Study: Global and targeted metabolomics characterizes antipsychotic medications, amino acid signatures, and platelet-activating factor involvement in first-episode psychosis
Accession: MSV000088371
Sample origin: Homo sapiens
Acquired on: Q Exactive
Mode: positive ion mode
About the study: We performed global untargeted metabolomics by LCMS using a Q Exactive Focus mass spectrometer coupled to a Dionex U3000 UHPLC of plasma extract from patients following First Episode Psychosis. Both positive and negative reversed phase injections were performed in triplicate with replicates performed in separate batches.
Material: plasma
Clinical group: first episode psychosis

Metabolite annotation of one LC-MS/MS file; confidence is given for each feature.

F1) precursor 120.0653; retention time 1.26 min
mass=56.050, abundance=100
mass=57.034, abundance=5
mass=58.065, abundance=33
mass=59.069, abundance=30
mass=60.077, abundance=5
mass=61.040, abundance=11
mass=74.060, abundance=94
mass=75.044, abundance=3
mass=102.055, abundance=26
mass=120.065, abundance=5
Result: Likely formula C4H9NO3 ([M+H]+, ion C4H10NO3+). Class: Carboxylic acids and derivatives.
Ranked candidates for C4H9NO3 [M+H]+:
  threonine, CC(O)C(N)C(=O)O (0.16)
  not listed (0.84)
Assigned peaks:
  56.050: C3H6N+ loss of CH2O2 + H2O
  57.034: C3H5O+ loss of CH5NO2
  58.065: C3H8N+ loss of CH2O3
  74.060: C3H8NO+ loss of CH2O2
  102.055: C4H8NO2+ loss of H2O
  120.065: C4H10NO3+ precursor

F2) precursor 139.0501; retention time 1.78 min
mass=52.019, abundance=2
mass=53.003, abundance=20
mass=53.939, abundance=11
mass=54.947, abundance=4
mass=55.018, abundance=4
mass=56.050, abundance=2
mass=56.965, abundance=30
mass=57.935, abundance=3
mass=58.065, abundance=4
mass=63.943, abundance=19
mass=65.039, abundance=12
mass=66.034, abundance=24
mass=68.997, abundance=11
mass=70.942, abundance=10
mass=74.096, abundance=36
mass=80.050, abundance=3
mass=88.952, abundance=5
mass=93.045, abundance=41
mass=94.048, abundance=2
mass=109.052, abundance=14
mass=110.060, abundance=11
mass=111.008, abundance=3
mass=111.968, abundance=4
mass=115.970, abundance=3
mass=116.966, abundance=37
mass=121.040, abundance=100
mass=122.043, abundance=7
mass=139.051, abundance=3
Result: Likely formula C6H6N2O2 ([M+H]+, ion C6H7N2O2+).
Assigned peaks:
  53.003: C3HO+ loss of C3H6N2O
  55.018: C3H3O+ loss of C3H4N2O
  65.039: C5H5+ loss of CH2N2O2
  66.034: C4H4N+ loss of C2H3NO2
  68.997: C3HO2+ loss of C3H6N2
  93.045: C5H5N2+ loss of CH2O2
  121.040: C6H5N2O+ loss of H2O
  139.051: C6H7N2O2+ precursor

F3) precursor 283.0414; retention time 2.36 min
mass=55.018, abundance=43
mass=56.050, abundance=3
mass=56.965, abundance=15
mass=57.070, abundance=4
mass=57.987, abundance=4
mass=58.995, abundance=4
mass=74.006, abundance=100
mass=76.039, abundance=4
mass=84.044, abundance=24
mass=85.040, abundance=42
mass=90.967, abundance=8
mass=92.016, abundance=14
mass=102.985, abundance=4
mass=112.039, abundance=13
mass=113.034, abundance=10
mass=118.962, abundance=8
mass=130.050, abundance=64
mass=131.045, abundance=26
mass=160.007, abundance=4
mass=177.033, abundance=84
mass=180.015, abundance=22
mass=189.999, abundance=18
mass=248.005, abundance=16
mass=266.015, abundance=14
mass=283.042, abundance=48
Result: Likely formula C8H14N2O5S2 ([M+H]+, ion C8H15N2O5S2+). Class: Carboxylic acids and derivatives.
Ranked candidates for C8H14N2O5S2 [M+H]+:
  NC(CSSCCC(=O)O)C(=O)NCC(=O)O (in silico) (0.22)
  not listed (0.78)
Assigned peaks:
  55.018: C3H3O+
  74.006: C2H4NS+
  76.039: C2H6NO2+
  84.044: C4H6NO+
  85.040: C3H5N2O+
  90.967: C2H3S2+
  92.016: C2H6NOS+
  112.039: C5H6NO2+
  113.034: C4H5N2O2+
  118.962: C3H3OS2+
  130.050: C5H8NO3+
  131.045: C4H7N2O3+
  160.007: C5H6NO3S+
  177.033: C5H9N2O3S+
  180.015: C5H10NO2S2+
  189.999: C6H8NO2S2+ loss of C2H7NO3
  248.005: C8H10NO4S2+ loss of H2O + NH3
  266.015: C8H12NO5S2+ loss of NH3
  283.042: C8H15N2O5S2+ precursor

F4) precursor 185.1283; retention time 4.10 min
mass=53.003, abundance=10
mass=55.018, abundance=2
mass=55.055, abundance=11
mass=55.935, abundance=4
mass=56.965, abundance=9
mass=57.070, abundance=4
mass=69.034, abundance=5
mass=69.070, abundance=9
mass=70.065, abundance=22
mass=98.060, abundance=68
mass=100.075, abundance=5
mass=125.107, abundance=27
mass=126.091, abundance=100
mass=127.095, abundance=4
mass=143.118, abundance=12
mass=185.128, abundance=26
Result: The ion is C9H17N2O2+. Class: Pyrrolidines.
Assigned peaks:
  53.003: C3HO+
  55.055: C4H7+
  57.070: C4H9+
  69.034: C4H5O+
  69.070: C5H9+
  70.065: C4H8N+
  98.060: C5H8NO+ loss of C4H9NO
  100.075: C5H10NO+ loss of C4H7NO
  125.107: C7H13N2+ loss of C2H4O2
  126.091: C7H12NO+ loss of C2H5NO
  143.118: C7H15N2O+ loss of C2H2O
  185.128: C9H17N2O2+ precursor

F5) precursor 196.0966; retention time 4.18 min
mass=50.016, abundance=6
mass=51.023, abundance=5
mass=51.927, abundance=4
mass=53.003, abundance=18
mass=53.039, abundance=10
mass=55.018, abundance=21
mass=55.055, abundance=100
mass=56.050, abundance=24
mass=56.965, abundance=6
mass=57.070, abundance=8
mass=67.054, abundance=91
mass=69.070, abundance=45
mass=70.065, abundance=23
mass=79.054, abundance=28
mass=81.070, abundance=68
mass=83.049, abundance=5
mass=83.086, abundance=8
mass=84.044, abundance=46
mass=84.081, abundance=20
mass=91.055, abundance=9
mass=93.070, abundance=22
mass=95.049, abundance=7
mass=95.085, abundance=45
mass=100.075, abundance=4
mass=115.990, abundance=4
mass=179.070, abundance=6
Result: Likely formula C10H13NO3 ([M+H]+, ion C10H14NO3+).
Ranked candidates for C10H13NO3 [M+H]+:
  Tyrosine methyl ester, COC(=O)C(N)Cc1ccc(O)cc1 (0.12)
  not listed (0.88)
Assigned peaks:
  51.023: C4H3+
  53.003: C3HO+
  53.039: C4H5+
  55.018: C3H3O+
  55.055: C4H7+
  56.050: C3H6N+
  57.070: C4H9+
  67.054: C5H7+
  69.070: C5H9+
  70.065: C4H8N+
  79.054: C6H7+
  81.070: C6H9+
  83.049: C5H7O+
  83.086: C6H11+
  84.044: C4H6NO+
  84.081: C5H10N+
  91.055: C7H7+
  93.070: C7H9+
  95.049: C6H7O+
  95.085: C7H11+
  100.075: C5H10NO+ loss of C5H4O2
  179.070: C10H11O3+ loss of NH3

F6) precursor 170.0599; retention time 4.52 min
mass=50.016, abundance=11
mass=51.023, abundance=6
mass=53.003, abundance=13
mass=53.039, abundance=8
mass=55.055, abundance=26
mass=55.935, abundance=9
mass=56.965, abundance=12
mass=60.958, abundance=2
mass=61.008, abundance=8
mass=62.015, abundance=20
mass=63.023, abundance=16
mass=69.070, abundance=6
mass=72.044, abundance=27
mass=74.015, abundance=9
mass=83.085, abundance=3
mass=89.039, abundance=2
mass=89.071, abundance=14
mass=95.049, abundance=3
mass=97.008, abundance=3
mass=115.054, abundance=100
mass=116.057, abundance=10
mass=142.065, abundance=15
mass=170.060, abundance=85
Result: The ion is C11H8NO+.
Assigned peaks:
  50.016: C4H2+•
  51.023: C4H3+
  53.003: C3HO+
  63.023: C5H3+
  115.054: C9H7+ loss of C2HNO
  142.065: C10H8N+ loss of CO
  170.060: C11H8NO+ precursor

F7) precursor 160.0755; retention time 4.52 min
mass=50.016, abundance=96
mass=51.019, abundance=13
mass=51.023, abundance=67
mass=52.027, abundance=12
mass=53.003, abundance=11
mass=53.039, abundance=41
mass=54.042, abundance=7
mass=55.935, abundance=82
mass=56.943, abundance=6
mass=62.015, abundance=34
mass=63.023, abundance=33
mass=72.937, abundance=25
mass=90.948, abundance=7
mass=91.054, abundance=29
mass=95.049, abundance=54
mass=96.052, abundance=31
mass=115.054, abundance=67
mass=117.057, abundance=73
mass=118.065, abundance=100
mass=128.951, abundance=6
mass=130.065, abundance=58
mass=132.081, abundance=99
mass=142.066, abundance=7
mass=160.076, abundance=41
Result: Likely formula C10H9NO ([M+H]+, ion C10H10NO+).
Ranked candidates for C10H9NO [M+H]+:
  Indole-3-acetaldehyde, O=CCc1c[nH]c2ccccc12 (0.13)
  not listed (0.87)
Assigned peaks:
  50.016: C4H2+•
  51.023: C4H3+
  53.003: C3HO+
  53.039: C4H5+
  63.023: C5H3+ loss of C5H7NO
  91.054: C7H7+ loss of C3H3NO
  95.049: C6H7O+ loss of C4H3N
  115.054: C9H7+ loss of CH3NO
  117.057: C8H7N+•
  118.065: C8H8N+ loss of C2H2O
  130.065: C9H8N+ loss of CH2O
  132.081: C9H10N+ loss of CO
  142.066: C10H8N+ loss of H2O
  160.076: C10H10NO+ precursor

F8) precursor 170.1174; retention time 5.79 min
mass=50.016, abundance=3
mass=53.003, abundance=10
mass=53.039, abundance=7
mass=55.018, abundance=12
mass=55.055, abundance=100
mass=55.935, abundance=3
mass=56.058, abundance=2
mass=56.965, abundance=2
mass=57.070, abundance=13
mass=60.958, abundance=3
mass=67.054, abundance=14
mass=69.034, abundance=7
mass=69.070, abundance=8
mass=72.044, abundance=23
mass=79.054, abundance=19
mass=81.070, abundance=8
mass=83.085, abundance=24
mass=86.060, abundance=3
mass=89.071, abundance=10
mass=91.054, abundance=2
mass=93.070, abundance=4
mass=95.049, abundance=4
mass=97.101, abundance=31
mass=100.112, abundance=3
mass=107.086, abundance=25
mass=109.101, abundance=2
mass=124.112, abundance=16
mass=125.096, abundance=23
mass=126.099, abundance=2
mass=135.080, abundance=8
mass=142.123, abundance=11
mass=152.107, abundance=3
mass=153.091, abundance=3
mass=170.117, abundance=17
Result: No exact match. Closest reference: Azelaic acid, O=C(O)CCCCCCCC(=O)O ([M+H-H2O]+ 171.1016), shifted by -0.9840 (+HN -O). Ion formula C9H16NO2+. Probably O replaced by NH (such as acid to amide); the site is not known. Treat the relationship as a lead only.
Assigned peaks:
  53.039: C4H5+
  55.018: C3H3O+
  55.055: C4H7+
  67.054: C5H7+
  69.034: C4H5O+
  69.070: C5H9+
  72.044: C3H6NO+ loss of C6H10O
  79.054: C6H7+ loss of C3H9NO2
  81.070: C6H9+ loss of C3H7NO2
  83.085: C6H11+ loss of C3H5NO2
  86.060: C4H8NO+ loss of C5H8O
  91.054: C7H7+ loss of C2H9NO2
  93.070: C7H9+ loss of C2H7NO2
  97.101: C7H13+ loss of C2H3NO2
  100.112: C6H14N+ loss of C3H2O2
  107.086: C8H11+ loss of CH5NO2
  124.112: C8H14N+ loss of CH2O2
  125.096: C8H13O+ loss of CH3NO
  135.080: C9H11O+ loss of H2O + NH3
  170.117: C9H16NO2+ precursor

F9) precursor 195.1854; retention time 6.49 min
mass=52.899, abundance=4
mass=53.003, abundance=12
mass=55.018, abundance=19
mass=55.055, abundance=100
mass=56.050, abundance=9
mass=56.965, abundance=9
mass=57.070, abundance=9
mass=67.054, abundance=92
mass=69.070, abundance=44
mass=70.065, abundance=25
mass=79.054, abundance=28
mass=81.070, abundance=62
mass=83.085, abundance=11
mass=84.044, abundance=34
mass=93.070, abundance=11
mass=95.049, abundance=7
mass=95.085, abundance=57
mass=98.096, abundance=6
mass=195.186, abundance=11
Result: The ion is C12H23N2+. Class: Organonitrogen compounds.
Assigned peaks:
  55.055: C4H7+
  56.050: C3H6N+
  57.070: C4H9+
  67.054: C5H7+
  69.070: C5H9+
  70.065: C4H8N+
  79.054: C6H7+
  81.070: C6H9+
  83.085: C6H11+
  93.070: C7H9+
  95.085: C7H11+
  98.096: C6H12N+ loss of C6H11N
  195.186: C12H23N2+ precursor

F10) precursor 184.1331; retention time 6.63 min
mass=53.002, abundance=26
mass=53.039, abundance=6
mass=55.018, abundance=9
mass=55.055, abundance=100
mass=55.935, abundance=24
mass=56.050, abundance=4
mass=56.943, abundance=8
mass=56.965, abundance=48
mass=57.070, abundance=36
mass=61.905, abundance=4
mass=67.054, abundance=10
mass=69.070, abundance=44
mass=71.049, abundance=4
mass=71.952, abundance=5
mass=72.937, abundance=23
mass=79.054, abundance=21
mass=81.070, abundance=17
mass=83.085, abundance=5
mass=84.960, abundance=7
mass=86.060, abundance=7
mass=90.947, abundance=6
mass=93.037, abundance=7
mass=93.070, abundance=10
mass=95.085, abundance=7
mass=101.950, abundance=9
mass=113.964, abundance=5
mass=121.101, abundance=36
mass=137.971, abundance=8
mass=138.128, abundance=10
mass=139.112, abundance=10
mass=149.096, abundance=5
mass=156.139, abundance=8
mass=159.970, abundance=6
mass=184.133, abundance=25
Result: The ion is C10H18NO2+.
Assigned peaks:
  53.002: C3HO+
  53.039: C4H5+
  55.018: C3H3O+
  55.055: C4H7+
  56.050: C3H6N+
  57.070: C4H9+
  67.054: C5H7+
  69.070: C5H9+
  71.049: C4H7O+
  79.054: C6H7+
  81.070: C6H9+
  83.085: C6H11+
  86.060: C4H8NO+ loss of C6H10O
  93.070: C7H9+ loss of C3H9NO2
  95.085: C7H11+ loss of C3H7NO2
  121.101: C9H13+ loss of CH5NO2
  138.128: C9H16N+ loss of CH2O2
  139.112: C9H15O+ loss of CH3NO
  149.096: C10H13O+ loss of H2O + NH3
  156.139: C9H18NO+ loss of CO
  184.133: C10H18NO2+ precursor

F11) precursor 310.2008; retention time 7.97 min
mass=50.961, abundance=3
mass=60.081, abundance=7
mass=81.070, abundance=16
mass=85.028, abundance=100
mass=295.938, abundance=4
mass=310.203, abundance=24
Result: The ion is C17H28NO4+. Class: Fatty Acyls.
Assigned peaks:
  60.081: C3H10N+
  81.070: C6H9+
  85.028: C4H5O2+
  310.203: C17H28NO4+ precursor

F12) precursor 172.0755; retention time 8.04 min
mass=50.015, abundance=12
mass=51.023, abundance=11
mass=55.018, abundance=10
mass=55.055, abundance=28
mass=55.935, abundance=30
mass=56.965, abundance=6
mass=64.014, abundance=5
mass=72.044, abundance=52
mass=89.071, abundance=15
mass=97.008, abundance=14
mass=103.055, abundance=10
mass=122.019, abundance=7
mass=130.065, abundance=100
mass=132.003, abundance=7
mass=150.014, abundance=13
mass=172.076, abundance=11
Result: The ion is C11H10NO+.
Ranked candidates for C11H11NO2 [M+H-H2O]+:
  Indole-3-propionic acid, O=C(O)CCc1c[nH]c2ccccc12 (0.22)
  not listed (0.78)
Assigned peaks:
  50.015: C4H2+•
  51.023: C4H3+
  55.018: C3H3O+
  72.044: C3H6NO+
  103.055: C8H7+ loss of C3H3NO
  130.065: C9H8N+ loss of C2H2O
  172.076: C11H10NO+ precursor

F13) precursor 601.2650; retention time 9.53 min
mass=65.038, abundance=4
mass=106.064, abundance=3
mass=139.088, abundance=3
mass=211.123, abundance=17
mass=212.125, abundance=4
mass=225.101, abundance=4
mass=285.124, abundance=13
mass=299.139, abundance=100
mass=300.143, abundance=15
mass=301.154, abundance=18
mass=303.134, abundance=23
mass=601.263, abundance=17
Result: The ion is C33H37N4O7+.
Assigned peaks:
  65.038: C5H5+
  211.123: C14H15N2+
  225.101: C14H13N2O+
  285.124: C16H17N2O3+
  299.139: C17H19N2O3+
  301.154: C17H21N2O3+
  303.134: C16H19N2O4+
  601.263: C33H37N4O7+ precursor

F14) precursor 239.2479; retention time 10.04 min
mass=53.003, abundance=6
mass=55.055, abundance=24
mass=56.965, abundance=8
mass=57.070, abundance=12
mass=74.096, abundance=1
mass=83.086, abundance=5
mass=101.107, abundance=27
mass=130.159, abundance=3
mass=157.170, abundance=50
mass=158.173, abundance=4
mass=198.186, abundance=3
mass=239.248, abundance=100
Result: The ion is C15H31N2+.
Assigned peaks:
  55.055: C4H7+
  57.070: C4H9+
  83.086: C6H11+
  101.107: C5H13N2+
  130.159: C8H20N+
  157.170: C9H21N2+ loss of C6H10
  239.248: C15H31N2+ precursor

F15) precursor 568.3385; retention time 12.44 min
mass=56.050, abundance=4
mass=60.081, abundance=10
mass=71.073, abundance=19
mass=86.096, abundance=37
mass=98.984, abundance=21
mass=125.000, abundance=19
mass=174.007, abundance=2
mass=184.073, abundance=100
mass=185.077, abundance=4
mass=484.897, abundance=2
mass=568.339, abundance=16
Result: The ion is C30H51NO7P+. Class: Glycerophospholipids.
Assigned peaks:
  60.081: C3H10N+
  86.096: C5H12N+
  98.984: H4O4P+
  125.000: C2H6O4P+
  184.073: C5H15NO4P+
  568.339: C30H51NO7P+ precursor

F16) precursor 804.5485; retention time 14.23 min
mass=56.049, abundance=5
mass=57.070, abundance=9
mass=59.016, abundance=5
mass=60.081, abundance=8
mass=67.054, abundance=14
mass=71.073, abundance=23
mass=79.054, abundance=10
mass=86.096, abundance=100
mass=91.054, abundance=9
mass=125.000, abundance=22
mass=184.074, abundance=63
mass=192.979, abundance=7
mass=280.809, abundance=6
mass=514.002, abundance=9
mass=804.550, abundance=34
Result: Level 3: PC 38:7 | C46H78NO8P | [M+H]+.
Assigned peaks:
  56.049: C3H6N+
  57.070: C4H9+
  60.081: C3H10N+
  67.054: C5H7+
  79.054: C6H7+
  86.096: C5H12N+
  91.054: C7H7+
  125.000: C2H6O4P+
  184.074: C5H15NO4P+
  804.550: C46H79NO8P+ precursor

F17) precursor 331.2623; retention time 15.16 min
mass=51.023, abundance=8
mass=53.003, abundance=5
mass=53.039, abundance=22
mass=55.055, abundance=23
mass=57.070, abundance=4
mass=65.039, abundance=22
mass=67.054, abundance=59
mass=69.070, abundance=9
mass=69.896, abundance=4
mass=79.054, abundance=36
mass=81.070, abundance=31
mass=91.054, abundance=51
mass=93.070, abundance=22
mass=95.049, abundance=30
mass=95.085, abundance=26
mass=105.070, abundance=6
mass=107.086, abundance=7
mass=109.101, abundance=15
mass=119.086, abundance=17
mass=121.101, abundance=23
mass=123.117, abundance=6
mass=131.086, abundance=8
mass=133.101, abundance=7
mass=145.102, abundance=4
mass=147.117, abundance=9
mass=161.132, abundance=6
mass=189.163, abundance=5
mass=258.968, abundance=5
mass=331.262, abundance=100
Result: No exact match. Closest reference: FA 18:4 ([M+H]+ 277.2162), shifted by +54.0470 (+C4H6). That gives C22H34O2 ([M+H]+). The link is tentative.
Assigned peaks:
  51.023: C4H3+
  53.039: C4H5+
  55.055: C4H7+
  57.070: C4H9+
  65.039: C5H5+
  67.054: C5H7+
  69.070: C5H9+
  79.054: C6H7+
  81.070: C6H9+
  91.054: C7H7+
  93.070: C7H9+
  95.049: C6H7O+
  95.085: C7H11+
  105.070: C8H9+
  107.086: C8H11+
  109.101: C8H13+
  119.086: C9H11+
  121.101: C9H13+
  123.117: C9H15+
  131.086: C10H11+
  133.101: C10H13+
  145.102: C11H13+
  147.117: C11H15+
  161.132: C12H17+
  189.163: C14H21+
  331.262: C22H35O2+ precursor
